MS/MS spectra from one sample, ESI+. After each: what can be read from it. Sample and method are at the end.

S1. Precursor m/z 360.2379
picco 55.0547 int. 8 <C4H7+>; picco 70.0290 int. 100 <C3H4NO+>; picco 74.0602 int. 8 <C3H8NO+>; picco 83.0856 int. 12 <C6H11+>;
picco 95.0854 int. 22 <C7H11+>; picco 96.0444 int. 10 <C5H6NO+>; picco 100.0392 int. 40 <C4H6NO2+>; picco 100.1120 int. 37 <C6H14N+>;
picco 166.1227 int. 13 <C10H16NO+ (loss of C8H18O5)>; picco 169.1096 int. 19; picco 172.1330 int. 12 <C9H18NO2+ (loss of C9H16O4)>; picco 184.1331 int. 16 <C10H18NO2+ (loss of C8H16O4)>;
picco 187.1203 int. 8; picco 196.1330 int. 9 <C11H18NO2+ (loss of C7H16O4)>; picco 204.1229 int. 18 <C9H18NO4+ (loss of C9H16O2)>; picco 214.1436 int. 12 <C11H20NO3+ (loss of C7H14O3)>;
picco 324.2173 int. 8 <C18H30NO4+ (loss of 2 H2O)>; picco 360.2381 int. 13 <precursor>
Result: Likely formula C18H33NO6 ([M+H]+, ion C18H34NO6+). RT = 244 s

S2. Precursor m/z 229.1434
picco 67.0545 int. 25 <C5H7+ (loss of C7H14O4)>; picco 71.0857 int. 35 <C5H11+ (loss of C7H10O4)>; picco 81.0338 int. 17 <C5H5O+ (loss of C7H16O3)>; picco 81.0699 int. 28 <C6H9+ (loss of C6H12O4)>;
picco 99.0803 int. 31 <C6H11O+ (loss of C6H10O3)>; picco 105.0698 int. 24 <C8H9+ (loss of C4H12O4)>; picco 109.1010 int. 27 <C8H13+ (loss of C4H8O4)>; picco 119.0856 int. 31 <C9H11+ (loss of C3H10O4)>;
picco 121.1012 int. 25; picco 123.1171 int. 28 <C9H15+ (loss of C3H6O4)>; picco 127.0390 int. 23 <C6H7O3+ (loss of C6H14O)>; picco 141.1273 int. 92 <C9H17O+ (loss of C3H4O3)>;
picco 147.1167 int. 100 <C11H15+ (loss of CH6O4)>; picco 165.1272 int. 49 <C11H17O+ (loss of CH2O2 + H2O)>; picco 169.1225 int. 48 <C10H17O2+ (loss of C2H4O2)>; picco 175.1118 int. 17 <C12H15O+ (loss of 3 H2O)>;
picco 211.1116 int. 24; picco 229.1432 int. 62 <precursor>
Result: Likely formula C12H20O4 ([M+H]+, ion C12H21O4+). RT = 244 s.
Candidates for C12H20O4 [M+H]+, with the chance of each: CCCCCC(=O)CCCC(=O)CC(=O)O (in silico) (0.13); 5,7-dioxododecanoic acid, CCCCCC(=O)CC(=O)CCCC(=O)O (0.05); not listed (0.82)

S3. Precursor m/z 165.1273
picco 67.0545 int. 13 <C5H7+ (loss of C6H10O)>; picco 79.0544 int. 11 <C6H7+ (loss of C5H10O)>; picco 81.0700 int. 30 <C6H9+ (loss of C5H8O)>; picco 83.0492 int. 5 <C5H7O+ (loss of C6H10)>;
picco 91.0542 int. 15 <C7H7+ (loss of C4H10O)>; picco 93.0699 int. 19 <C7H9+ (loss of C4H8O)>; picco 95.0491 int. 5 <C6H7O+ (loss of C5H10)>; picco 95.0855 int. 11 <C7H11+ (loss of C4H6O)>;
picco 97.0647 int. 9 <C6H9O+ (loss of C5H8)>; picco 105.0699 int. 27 <C8H9+ (loss of C3H8O)>; picco 107.0855 int. 14 <C8H11+ (loss of C3H6O)>; picco 109.0647 int. 9 <C7H9O+ (loss of C4H8)>;
picco 119.0854 int. 29 <C9H11+ (loss of C2H6O)>; picco 121.1011 int. 35; picco 123.0804 int. 6 <C8H11O+ (loss of C3H6)>; picco 123.1166 int. 6 <C9H15+ (loss of C2H2O)>;
picco 147.1167 int. 65 <C11H15+ (loss of H2O)>; picco 165.1273 int. 100 <precursor>
Result: Ion formula C11H17O+; adduct and structure open. Class: Organooxygen compounds. RT = 245 s

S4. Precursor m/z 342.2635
picco 81.0700 int. 8 <C6H9+>; picco 86.0600 int. 16 <C4H8NO+>; picco 93.0700 int. 8 <C7H9+>; picco 95.0855 int. 20 <C7H11+>;
picco 100.0391 int. 8 <C4H6NO2+>; picco 104.0705 int. 100 <C4H10NO2+>; picco 112.1119 int. 9 <C7H14N+>; picco 114.1276 int. 8 <C7H16N+>;
picco 142.1228 int. 8 <C8H16NO+>; picco 144.1382 int. 30 <C8H18NO+ (loss of C11H18O3)>; picco 153.1274 int. 13 <C10H17O+ (loss of C9H19NO3)>; picco 170.1540 int. 8 <C10H20NO+ (loss of C9H16O3)>;
picco 172.1329 int. 21 <C9H18NO2+ (loss of C10H18O2)>; picco 282.2426 int. 14 <C17H32NO2+ (loss of C2H4O2)>; picco 284.2220 int. 29 <C16H30NO3+ (loss of C3H6O)>; picco 324.2162 int. 15;
picco 324.2533 int. 13 <C19H34NO3+ (loss of H2O)>; picco 342.2632 int. 46 <precursor>
Result: Ion formula C19H36NO4+; adduct and structure open. RT = 246 s

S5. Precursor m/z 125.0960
picco 55.0183 int. 11 <C3H3O+ (loss of C5H10)>; picco 55.0547 int. 62 <C4H7+ (loss of C4H6O)>; picco 57.0340 int. 2; picco 67.0546 int. 10 <C5H7+ (loss of C3H6O)>;
picco 69.0338 int. 5 <C4H5O+ (loss of C4H8)>; picco 69.0702 int. 16 <C5H9+ (loss of C3H4O)>; picco 79.0544 int. 19 <C6H7+ (loss of C2H6O)>; picco 81.0700 int. 31 <C6H9+ (loss of C2H4O)>;
picco 83.0492 int. 11 <C5H7O+ (loss of C3H6)>; picco 83.0856 int. 8 <C6H11+ (loss of C2H2O)>; picco 84.9597 int. 2; picco 91.0541 int. 3 <C7H7+ (loss of CH6O)>;
picco 95.0854 int. 2; picco 97.0647 int. 2; picco 97.1011 int. 30 <C7H13+ (loss of CO)>; picco 105.0698 int. 2;
picco 107.0855 int. 18 <C8H11+ (loss of H2O)>; picco 125.0960 int. 100 <precursor>
Result: Ion formula C8H13O+; adduct and structure open. RT = 249 s

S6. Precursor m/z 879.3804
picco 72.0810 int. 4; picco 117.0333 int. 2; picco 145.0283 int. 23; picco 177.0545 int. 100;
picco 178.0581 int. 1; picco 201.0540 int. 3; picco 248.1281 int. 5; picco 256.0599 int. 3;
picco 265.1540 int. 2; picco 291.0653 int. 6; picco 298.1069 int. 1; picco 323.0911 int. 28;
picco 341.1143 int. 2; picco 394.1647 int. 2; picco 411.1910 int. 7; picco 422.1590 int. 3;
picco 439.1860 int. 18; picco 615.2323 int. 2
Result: No annotation. RT = 250 s

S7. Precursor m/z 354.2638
picco 60.0437 int. 5 <C2H6NO+>; picco 71.0846 int. 11 <C5H11+>; picco 81.0687 int. 6; picco 93.0685 int. 7;
picco 95.0841 int. 5; picco 99.0791 int. 10; picco 107.0840 int. 6; picco 121.1011 int. 4;
picco 135.1166 int. 4 <C10H15+>; picco 161.1323 int. 4 <C12H17+ (loss of C8H19NO4)>; picco 259.2056 int. 8 <C18H27O+ (loss of C2H9NO3)>; picco 276.2320 int. 24 <C18H30NO+ (loss of C2H6O3)>;
picco 277.2160 int. 17 <C18H29O2+ (loss of C2H7NO2)>; picco 292.2270 int. 4 <C18H30NO2+ (loss of C2H6O2)>; picco 294.2426 int. 100 <C18H32NO2+ (loss of C2H4O2)>; picco 295.2252 int. 4;
picco 336.2517 int. 9; picco 354.2649 int. 29 <precursor>
Result: Ion formula C20H36NO4+; adduct and structure open. RT = 252 s

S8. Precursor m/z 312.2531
picco 55.0547 int. 8 <C4H7+>; picco 67.0545 int. 10 <C5H7+>; picco 69.0702 int. 8 <C5H9+>; picco 81.0700 int. 12 <C6H9+>;
picco 83.0856 int. 11 <C6H11+>; picco 95.0854 int. 10 <C7H11+>; picco 97.1012 int. 11 <C7H13+>; picco 107.0854 int. 10 <C8H11+>;
picco 109.1011 int. 8 <C8H13+>; picco 111.0803 int. 12 <C7H11O+>; picco 125.0961 int. 9 <C8H13O+ (loss of C10H21NO2)>; picco 142.1590 int. 39 <C9H20N+ (loss of C9H14O3)>;
picco 182.1536 int. 11 <C11H20NO+ (loss of C7H14O2)>; picco 276.2018 int. 8; picco 294.2118 int. 14; picco 294.2428 int. 38 <C18H32NO2+ (loss of H2O)>;
picco 295.2266 int. 9 <C18H31O3+ (loss of NH3)>; picco 312.2532 int. 100 <precursor>
Result: Ion formula C18H34NO3+; adduct and structure open. RT = 252 s.
Candidates for C18H30O3 [M+NH4]+, with the chance of each: 8-(5-hexylfuran-2-yl)octanoic acid, CCCCCCc1ccc(CCCCCCCC(=O)O)o1 (0.15); not listed (0.85)

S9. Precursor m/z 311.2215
picco 55.0183 int. 31 <C3H3O+>; picco 55.0547 int. 35 <C4H7+>; picco 67.0546 int. 38 <C5H7+>; picco 81.0700 int. 43 <C6H9+>;
picco 83.0856 int. 47 <C6H11+>; picco 93.0699 int. 32 <C7H9+>; picco 95.0855 int. 51 <C7H11+>; picco 97.1011 int. 27 <C7H13+>;
picco 107.0854 int. 31 <C8H11+>; picco 109.1012 int. 36 <C8H13+>; picco 111.0804 int. 85 <C7H11O+>; picco 121.1011 int. 33;
picco 125.0961 int. 33 <C8H13O+ (loss of C10H18O3)>; picco 139.1118 int. 36 <C9H15O+ (loss of C9H16O3)>; picco 151.1117 int. 25 <C10H15O+ (loss of C8H16O3)>; picco 169.0759 int. 31;
picco 275.2004 int. 45 <C18H27O2+ (loss of 2 H2O)>; picco 293.2104 int. 100 <C18H29O3+ (loss of H2O)>
Result: Ion formula C18H31O4+; adduct and structure open. RT = 252 s

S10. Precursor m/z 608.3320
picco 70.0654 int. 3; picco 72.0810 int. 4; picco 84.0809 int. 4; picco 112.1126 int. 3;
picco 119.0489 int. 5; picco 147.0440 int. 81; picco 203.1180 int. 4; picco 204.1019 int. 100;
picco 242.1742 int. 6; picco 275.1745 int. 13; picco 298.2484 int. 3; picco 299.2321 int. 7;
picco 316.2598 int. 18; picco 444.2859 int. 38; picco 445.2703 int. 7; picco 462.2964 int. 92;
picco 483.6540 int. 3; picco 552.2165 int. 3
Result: Unknown. RT = 253 s

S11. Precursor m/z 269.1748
picco 57.0340 int. 23 <C3H5O+>; picco 67.0545 int. 64 <C5H7+>; picco 69.0702 int. 21 <C5H9+>; picco 79.0544 int. 31 <C6H7+ (loss of C9H18O4)>;
picco 81.0700 int. 100 <C6H9+ (loss of C9H16O4)>; picco 83.0856 int. 25 <C6H11+ (loss of C9H14O4)>; picco 91.0542 int. 17 <C7H7+ (loss of C8H18O4)>; picco 93.0698 int. 77 <C7H9+ (loss of C8H16O4)>;
picco 95.0855 int. 26 <C7H11+ (loss of C8H14O4)>; picco 97.0647 int. 19 <C6H9O+ (loss of C9H16O3)>; picco 107.0854 int. 41 <C8H11+ (loss of C7H14O4)>; picco 121.1011 int. 28;
picco 131.0853 int. 16 <C10H11+ (loss of C5H14O4)>; picco 133.1011 int. 20; picco 135.1167 int. 21 <C10H15+ (loss of C5H10O4)>; picco 149.1324 int. 57 <C11H17+ (loss of C4H8O4)>;
picco 159.1168 int. 34 <C12H15+ (loss of C3H10O4)>; picco 269.1733 int. 60 <precursor>
Result: Ion formula C15H25O4+; adduct and structure open. RT = 253 s

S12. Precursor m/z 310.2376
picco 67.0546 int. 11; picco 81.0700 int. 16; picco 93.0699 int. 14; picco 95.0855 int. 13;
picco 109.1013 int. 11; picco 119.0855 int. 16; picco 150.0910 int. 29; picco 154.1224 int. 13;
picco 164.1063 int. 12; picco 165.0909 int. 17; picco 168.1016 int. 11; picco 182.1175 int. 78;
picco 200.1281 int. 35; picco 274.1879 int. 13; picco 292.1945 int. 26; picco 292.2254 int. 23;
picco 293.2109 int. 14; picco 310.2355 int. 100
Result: No annotation. RT = 255 s

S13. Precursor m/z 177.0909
picco 91.0541 int. 5 <C7H7+ (loss of C4H6O2)>; picco 93.0698 int. 4 <C7H9+ (loss of C4H4O2)>; picco 107.0854 int. 2 <C8H11+ (loss of C3H2O2)>; picco 115.0540 int. 2 <C9H7+ (loss of C2H6O2)>;
picco 117.0334 int. 7 <C8H5O+ (loss of C3H8O)>; picco 117.0697 int. 11 <C9H9+ (loss of C2H4O2)>; picco 119.0855 int. 2 <C9H11+ (loss of C2H2O2)>; picco 121.0647 int. 20 <C8H9O+ (loss of C3H4O)>;
picco 121.1010 int. 3; picco 131.0491 int. 3 <C9H7O+ (loss of C2H6O)>; picco 145.0283 int. 20; picco 145.0648 int. 5 <C10H9O+ (loss of CH4O)>;
picco 146.0725 int. 44 <C10H10O+•>; picco 147.0802 int. 7 <C10H11O+ (loss of CH2O)>; picco 149.0596 int. 5 <C9H9O2+ (loss of C2H4)>; picco 149.0959 int. 4 <C10H13O+ (loss of CO)>;
picco 162.0674 int. 8 <C10H10O2+•>; picco 177.0908 int. 100 <precursor>
Result: Ion formula C11H13O2+; adduct and structure open. RT = 257 s

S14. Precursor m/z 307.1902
picco 67.0545 int. 20 <C5H7+>; picco 79.0544 int. 23 <C6H7+>; picco 81.0700 int. 27 <C6H9+>; picco 93.0698 int. 22 <C7H9+>;
picco 95.0854 int. 27 <C7H11+>; picco 97.1011 int. 18 <C7H13+>; picco 107.0854 int. 25 <C8H11+>; picco 119.0854 int. 20 <C9H11+ (loss of C9H16O4)>;
picco 125.0960 int. 20 <C8H13O+ (loss of C10H14O3)>; picco 135.0804 int. 21 <C9H11O+ (loss of C9H16O3)>; picco 147.0440 int. 17; picco 151.0752 int. 21 <C9H11O2+ (loss of C9H16O2)>;
picco 163.1116 int. 18 <C11H15O+ (loss of C7H12O3)>; picco 191.1062 int. 38; picco 193.1220 int. 25; picco 271.1688 int. 28 <C18H23O2+ (loss of 2 H2O)>;
picco 289.1790 int. 100 <C18H25O3+ (loss of H2O)>; picco 307.1902 int. 69 <precursor>
Result: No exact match. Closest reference: FA 18:2;O3 ([M+H-2H2O]+ 293.2111), shifted by +13.9793 (+O -H2). Ion formula C18H27O4+. Likely change: CH2 oxidized to a carbonyl. Treat the relationship as a lead only. RT = 257 s

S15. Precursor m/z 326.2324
picco 67.0545 int. 5 <C5H7+>; picco 81.0699 int. 5 <C6H9+>; picco 86.0964 int. 5 <C5H12N+>; picco 95.0854 int. 7 <C7H11+>;
picco 97.1010 int. 6 <C7H13+>; picco 116.1069 int. 6 <C6H14NO+>; picco 125.0961 int. 5 <C8H13O+>; picco 139.1117 int. 6 <C9H15O+ (loss of C9H17NO3)>;
picco 140.1070 int. 4 <C8H14NO+ (loss of C10H18O3)>; picco 142.0863 int. 11 <C7H12NO2+ (loss of C11H20O2)>; picco 154.1223 int. 5 <C9H16NO+ (loss of C9H16O3)>; picco 156.1385 int. 5 <C9H18NO+ (loss of C9H14O3)>;
picco 170.1173 int. 5 <C9H16NO2+ (loss of C9H16O2)>; picco 266.1758 int. 8 <C15H24NO3+ (loss of C3H8O)>; picco 266.2096 int. 7; picco 290.2114 int. 26 <C18H28NO2+ (loss of 2 H2O)>;
picco 308.2222 int. 48 <C18H30NO3+ (loss of H2O)>; picco 326.2325 int. 100 <precursor>
Result: Ion formula C18H32NO4+; adduct and structure open. RT = 258 s

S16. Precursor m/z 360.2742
picco 60.0448 int. 100 <C2H6NO+>; picco 67.0545 int. 3; picco 71.0858 int. 3; picco 99.0804 int. 6 <C6H11O+>;
picco 109.1011 int. 5 <C8H13+>; picco 123.0803 int. 5 <C8H11O+>; picco 125.0960 int. 3; picco 142.1226 int. 10 <C8H16NO+>;
picco 155.1065 int. 6 <C9H15O2+>; picco 160.1331 int. 12 <C8H18NO2+>; picco 173.1172 int. 13 <C9H17O3+ (loss of C10H21NO2)>; picco 187.1327 int. 12 <C10H19O3+ (loss of C9H19NO2)>;
picco 193.1223 int. 4; picco 196.1330 int. 4 <C11H18NO2+ (loss of C8H20O3)>; picco 225.1485 int. 7; picco 228.1593 int. 5 <C12H22NO3+ (loss of C7H16O2)>;
picco 342.2643 int. 3; picco 360.2787 int. 10
Result: Likely formula C19H37NO5 ([M+H]+, ion C19H38NO5+). RT = 260 s

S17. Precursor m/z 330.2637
picco 57.0703 int. 7 <C4H9+>; picco 67.0545 int. 17 <C5H7+>; picco 81.0700 int. 5 <C6H9+>; picco 95.0854 int. 6 <C7H11+>;
picco 109.1011 int. 55 <C8H13+>; picco 125.0959 int. 5 <C8H13O+>; picco 152.1068 int. 17 <C9H14NO+ (loss of C9H22O3)>; picco 153.0909 int. 12 <C9H13O2+ (loss of C9H23NO2)>;
picco 158.1538 int. 18 <C9H20NO+ (loss of C9H16O3)>; picco 168.1382 int. 9 <C10H18NO+ (loss of C8H18O3)>; picco 170.1174 int. 100 <C9H16NO2+ (loss of C9H20O2)>; picco 172.1693 int. 10 <C10H22NO+ (loss of C8H14O3)>;
picco 184.1329 int. 6 <C10H18NO2+ (loss of C8H18O2)>; picco 186.1486 int. 10 <C10H20NO2+ (loss of C8H16O2)>; picco 188.1279 int. 93 <C9H18NO3+ (loss of C9H18O)>; picco 295.2265 int. 10 <C18H31O3+ (loss of H2O + NH3)>;
picco 312.2530 int. 21 <C18H34NO3+ (loss of H2O)>; picco 330.2644 int. 12 <precursor>
Result: Likely formula C18H35NO4 ([M+H]+, ion C18H36NO4+). RT = 262 s

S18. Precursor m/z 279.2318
picco 67.0545 int. 67 <C5H7+>; picco 69.0702 int. 24 <C5H9+>; picco 79.0544 int. 16 <C6H7+>; picco 81.0700 int. 100 <C6H9+ (loss of C12H22O2)>;
picco 83.0856 int. 15 <C6H11+ (loss of C12H20O2)>; picco 93.0698 int. 27 <C7H9+ (loss of C11H22O2)>; picco 95.0855 int. 92 <C7H11+ (loss of C11H20O2)>; picco 107.0854 int. 25 <C8H11+ (loss of C10H20O2)>;
picco 109.1011 int. 55 <C8H13+ (loss of C10H18O2)>; picco 121.1011 int. 29; picco 123.1167 int. 30 <C9H15+ (loss of C9H16O2)>; picco 135.1167 int. 27 <C10H15+ (loss of C8H16O2)>;
picco 137.1324 int. 15 <C10H17+ (loss of C8H14O2)>; picco 147.1166 int. 16 <C11H15+ (loss of C7H16O2)>; picco 149.1325 int. 14 <C11H17+ (loss of C7H14O2)>; picco 243.2106 int. 14 <C18H27+ (loss of 2 H2O)>;
picco 261.2212 int. 34 <C18H29O+ (loss of H2O)>; picco 279.2321 int. 92 <precursor>
Result: Ion formula C18H31O2+; adduct and structure open. RT = 262 s

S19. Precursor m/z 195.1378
picco 67.0545 int. 46 <C5H7+ (loss of C7H12O2)>; picco 69.0701 int. 15 <C5H9+ (loss of C7H10O2)>; picco 79.0543 int. 29 <C6H7+ (loss of C6H12O2)>; picco 81.0336 int. 18 <C5H5O+ (loss of C7H14O)>;
picco 81.0700 int. 100 <C6H9+ (loss of C6H10O2)>; picco 91.0541 int. 28 <C7H7+ (loss of C5H12O2)>; picco 93.0698 int. 68 <C7H9+ (loss of C5H10O2)>; picco 95.0854 int. 44 <C7H11+ (loss of C5H8O2)>;
picco 97.0647 int. 16 <C6H9O+ (loss of C6H10O)>; picco 107.0854 int. 33 <C8H11+ (loss of C4H8O2)>; picco 117.0697 int. 16 <C9H9+ (loss of C3H10O2)>; picco 131.0854 int. 17 <C10H11+ (loss of C2H8O2)>;
picco 133.1010 int. 38; picco 135.1166 int. 66 <C10H15+ (loss of C2H4O2)>; picco 149.1324 int. 33 <C11H17+ (loss of CH2O2)>; picco 159.1167 int. 30 <C12H15+ (loss of 2 H2O)>;
picco 177.1272 int. 26 <C12H17O+ (loss of H2O)>; picco 195.1376 int. 44 <precursor>
Result: Ion formula C12H19O2+; adduct and structure open. RT = 263 s

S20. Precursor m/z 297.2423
picco 55.0547 int. 16 <C4H7+>; picco 67.0546 int. 43 <C5H7+>; picco 69.0702 int. 29 <C5H9+>; picco 79.0544 int. 16 <C6H7+>;
picco 81.0700 int. 72 <C6H9+>; picco 83.0857 int. 19 <C6H11+>; picco 93.0699 int. 30 <C7H9+>; picco 95.0855 int. 77 <C7H11+>;
picco 97.1011 int. 16 <C7H13+>; picco 107.0855 int. 26 <C8H11+ (loss of C10H22O3)>; picco 109.1012 int. 51 <C8H13+ (loss of C10H20O3)>; picco 121.1011 int. 32;
picco 123.1166 int. 24 <C9H15+ (loss of C9H18O3)>; picco 135.1168 int. 24 <C10H15+ (loss of C8H18O3)>; picco 145.1012 int. 30 <C11H13+ (loss of C7H20O3)>; picco 251.1793 int. 15;
picco 261.2213 int. 39 <C18H29O+ (loss of 2 H2O)>; picco 279.2314 int. 100 <C18H31O2+ (loss of H2O)>
Result: Ion formula C18H33O3+; adduct and structure open. RT = 263 s

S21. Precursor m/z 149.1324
picco 55.0547 int. 3 <C4H7+ (loss of C7H10)>; picco 67.0545 int. 17 <C5H7+ (loss of C6H10)>; picco 69.0701 int. 8 <C5H9+ (loss of C6H8)>; picco 79.0544 int. 17 <C6H7+ (loss of C5H10)>;
picco 81.0700 int. 44 <C6H9+ (loss of C5H8)>; picco 83.0856 int. 3 <C6H11+ (loss of C5H6)>; picco 91.0542 int. 3 <C7H7+ (loss of C4H10)>; picco 93.0698 int. 46 <C7H9+ (loss of C4H8)>;
picco 95.0491 int. 1; picco 95.0854 int. 6 <C7H11+ (loss of C4H6)>; picco 105.0698 int. 1; picco 107.0491 int. 1;
picco 107.0854 int. 42 <C8H11+ (loss of C3H6)>; picco 121.1011 int. 18; picco 147.1166 int. 1; picco 149.1324 int. 100 <precursor>
Result: Ion formula C11H17+; adduct and structure open. RT = 264 s

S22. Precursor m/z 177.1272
picco 67.0545 int. 7 <C5H7+ (loss of C7H10O)>; picco 79.0543 int. 10 <C6H7+ (loss of C6H10O)>; picco 81.0700 int. 15 <C6H9+ (loss of C6H8O)>; picco 91.0542 int. 9 <C7H7+ (loss of C5H10O)>;
picco 93.0698 int. 20 <C7H9+ (loss of C5H8O)>; picco 97.0647 int. 5 <C6H9O+ (loss of C6H8)>; picco 105.0698 int. 6 <C8H9+ (loss of C4H8O)>; picco 107.0854 int. 8 <C8H11+ (loss of C4H6O)>;
picco 117.0334 int. 6; picco 117.0697 int. 10 <C9H9+ (loss of C3H8O)>; picco 121.1011 int. 6; picco 131.0854 int. 11 <C10H11+ (loss of C2H6O)>;
picco 133.1010 int. 18; picco 135.1166 int. 6 <C10H15+ (loss of C2H2O)>; picco 145.0283 int. 16; picco 149.1324 int. 13 <C11H17+ (loss of CO)>;
picco 159.1167 int. 30 <C12H15+ (loss of H2O)>; picco 177.1272 int. 100 <precursor>
Result: Ion formula C12H17O+; adduct and structure open. RT = 264 s

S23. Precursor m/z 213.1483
picco 67.0546 int. 65 <C5H7+ (loss of C7H14O3)>; picco 69.0702 int. 21 <C5H9+ (loss of C7H12O3)>; picco 79.0544 int. 26 <C6H7+ (loss of C6H14O3)>; picco 81.0700 int. 100 <C6H9+ (loss of C6H12O3)>;
picco 83.0856 int. 25 <C6H11+ (loss of C6H10O3)>; picco 91.0542 int. 19 <C7H7+ (loss of C5H14O3)>; picco 93.0699 int. 67 <C7H9+ (loss of C5H12O3)>; picco 95.0855 int. 27 <C7H11+ (loss of C5H10O3)>;
picco 97.0647 int. 16 <C6H9O+ (loss of C6H12O2)>; picco 107.0855 int. 39 <C8H11+ (loss of C4H10O3)>; picco 111.0804 int. 11 <C7H11O+ (loss of C5H10O2)>; picco 117.0698 int. 14 <C9H9+ (loss of C3H12O3)>;
picco 121.1011 int. 22; picco 131.0855 int. 15 <C10H11+ (loss of C2H10O3)>; picco 133.1011 int. 21; picco 135.1167 int. 25 <C10H15+ (loss of C2H6O3)>;
picco 149.1324 int. 46 <C11H17+ (loss of CH2O2 + H2O)>; picco 159.1168 int. 25 <C12H15+ (loss of 3 H2O)>
Result: Ion formula C12H21O3+; adduct and structure open. RT = 264 s

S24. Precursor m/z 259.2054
picco 95.0855 int. 14 <C7H11+ (loss of C11H16O)>; picco 105.0699 int. 35 <C8H9+ (loss of C10H18O)>; picco 117.0698 int. 17 <C9H9+ (loss of C9H18O)>; picco 119.0855 int. 15 <C9H11+ (loss of C9H16O)>;
picco 129.0698 int. 15 <C10H9+ (loss of C8H18O)>; picco 131.0855 int. 17 <C10H11+ (loss of C8H16O)>; picco 133.1011 int. 16; picco 143.0855 int. 23 <C11H11+ (loss of C7H16O)>;
picco 145.1011 int. 32 <C11H13+ (loss of C7H14O)>; picco 147.1167 int. 29 <C11H15+ (loss of C7H12O)>; picco 159.1167 int. 14 <C12H15+ (loss of C6H12O)>; picco 161.1324 int. 32 <C12H17+ (loss of C6H10O)>;
picco 171.1168 int. 19 <C13H15+ (loss of C5H12O)>; picco 173.1324 int. 24 <C13H17+ (loss of C5H10O)>; picco 185.1322 int. 19 <C14H17+ (loss of C4H10O)>; picco 199.1479 int. 16 <C15H19+ (loss of C3H8O)>;
picco 241.1950 int. 40 <C18H25+ (loss of H2O)>; picco 259.2056 int. 100 <precursor>
Result: Ion formula C18H27O+; adduct and structure open. RT = 264 s

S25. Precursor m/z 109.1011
picco 55.0547 int. 7 <C4H7+ (loss of C4H6)>; picco 65.0389 int. 2; picco 67.0545 int. 100 <C5H7+ (loss of C3H6)>; picco 69.0701 int. 4;
picco 79.0544 int. 5 <C6H7+ (loss of C2H6)>; picco 81.0700 int. 29 <C6H9+ (loss of C2H4)>; picco 107.0855 int. 4; picco 109.1011 int. 85 <precursor>
Result: Ion formula C8H13+; adduct and structure open. RT = 264 s

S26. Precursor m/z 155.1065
picco 55.0547 int. 13 <C4H7+ (loss of C5H8O2)>; picco 57.0339 int. 3; picco 59.0496 int. 5 <C3H7O+ (loss of C6H8O)>; picco 67.0545 int. 100 <C5H7+ (loss of C4H8O2)>;
picco 69.0701 int. 2; picco 71.0494 int. 3; picco 81.0700 int. 15 <C6H9+ (loss of C3H6O2)>; picco 83.0856 int. 8 <C6H11+ (loss of C3H4O2)>;
picco 85.0648 int. 2; picco 91.0542 int. 5 <C7H7+ (loss of C2H8O2)>; picco 93.0698 int. 3; picco 95.0854 int. 5 <C7H11+ (loss of C2H4O2)>;
picco 107.0855 int. 2; picco 109.1011 int. 37 <C8H13+ (loss of CH2O2)>; picco 111.0804 int. 3; picco 119.0855 int. 2;
picco 137.0960 int. 2; picco 155.1063 int. 4 <precursor>
Result: Ion formula C9H15O2+; adduct and structure open. RT = 265 s

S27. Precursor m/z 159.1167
picco 67.0545 int. 3 <C5H7+ (loss of C7H8)>; picco 79.0544 int. 3 <C6H7+ (loss of C6H8)>; picco 81.0700 int. 4 <C6H9+ (loss of C6H6)>; picco 91.0542 int. 7 <C7H7+ (loss of C5H8)>;
picco 93.0699 int. 2 <C7H9+ (loss of C5H6)>; picco 105.0699 int. 9 <C8H9+ (loss of C4H6)>; picco 115.0541 int. 1; picco 117.0698 int. 32 <C9H9+ (loss of C3H6)>;
picco 118.0781 int. 1; picco 119.0854 int. 1; picco 129.0696 int. 1; picco 130.0778 int. 1;
picco 131.0855 int. 39 <C10H11+ (loss of C2H4)>; picco 144.0933 int. 2; picco 157.1013 int. 2; picco 159.1167 int. 100 <precursor>
Result: Ion formula C12H15+; adduct and structure open. RT = 265 s

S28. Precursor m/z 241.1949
picco 57.0703 int. 4 <C4H9+ (loss of C14H16)>; picco 69.0702 int. 4 <C5H9+ (loss of C13H16)>; picco 81.0699 int. 3 <C6H9+ (loss of C12H16)>; picco 105.0698 int. 3 <C8H9+ (loss of C10H16)>;
picco 117.0698 int. 14 <C9H9+ (loss of C9H16)>; picco 129.0697 int. 14 <C10H9+ (loss of C8H16)>; picco 131.0854 int. 14 <C10H11+ (loss of C8H14)>; picco 143.0854 int. 17 <C11H11+ (loss of C7H14)>;
picco 145.1011 int. 4 <C11H13+ (loss of C7H12)>; picco 147.1167 int. 7 <C11H15+ (loss of C7H10)>; picco 157.1012 int. 14 <C12H13+ (loss of C6H12)>; picco 159.1167 int. 7 <C12H15+ (loss of C6H10)>;
picco 161.1325 int. 4 <C12H17+ (loss of C6H8)>; picco 171.1167 int. 24 <C13H15+ (loss of C5H10)>; picco 173.1324 int. 34 <C13H17+ (loss of C5H8)>; picco 185.1324 int. 30 <C14H17+ (loss of C4H8)>;
picco 199.1479 int. 28 <C15H19+ (loss of C3H6)>; picco 241.1950 int. 100 <precursor>
Result: Ion formula C18H25+; adduct and structure open. Co-elutes with S24, which gives this ion as a fragment: possibly formed in the source. RT = 265 s

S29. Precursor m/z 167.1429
picco 55.0547 int. 12 <C4H7+ (loss of C7H12O)>; picco 67.0545 int. 21 <C5H7+ (loss of C6H12O)>; picco 69.0701 int. 50 <C5H9+ (loss of C6H10O)>; picco 71.0494 int. 8 <C4H7O+ (loss of C7H12)>;
picco 79.0543 int. 10 <C6H7+ (loss of C5H12O)>; picco 81.0700 int. 33 <C6H9+ (loss of C5H10O)>; picco 83.0856 int. 60 <C6H11+ (loss of C5H8O)>; picco 85.0648 int. 8 <C5H9O+ (loss of C6H10)>;
picco 93.0698 int. 28 <C7H9+ (loss of C4H10O)>; picco 95.0854 int. 9 <C7H11+ (loss of C4H8O)>; picco 97.0647 int. 13 <C6H9O+ (loss of C5H10)>; picco 99.0803 int. 4 <C6H11O+ (loss of C5H8)>;
picco 107.0854 int. 26 <C8H11+ (loss of C3H8O)>; picco 109.1011 int. 5 <C8H13+ (loss of C3H6O)>; picco 111.0803 int. 20 <C7H11O+ (loss of C4H8)>; picco 121.1010 int. 14;
picco 149.1324 int. 79 <C11H17+ (loss of H2O)>; picco 167.1429 int. 100 <precursor>
Result: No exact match. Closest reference: 12-Hydroxy lauric acid, O=C(O)CCCCCCCCCCCO ([M+H-2H2O]+ 181.1587), shifted by -14.0157 (-CH2). That gives C11H19O+. RT = 265 s

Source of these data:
Source given for the study: environmental samples
Instrument: Q Exactive
Method: C18 reversed-phase, positive mode, Q Exactive DDA
Title: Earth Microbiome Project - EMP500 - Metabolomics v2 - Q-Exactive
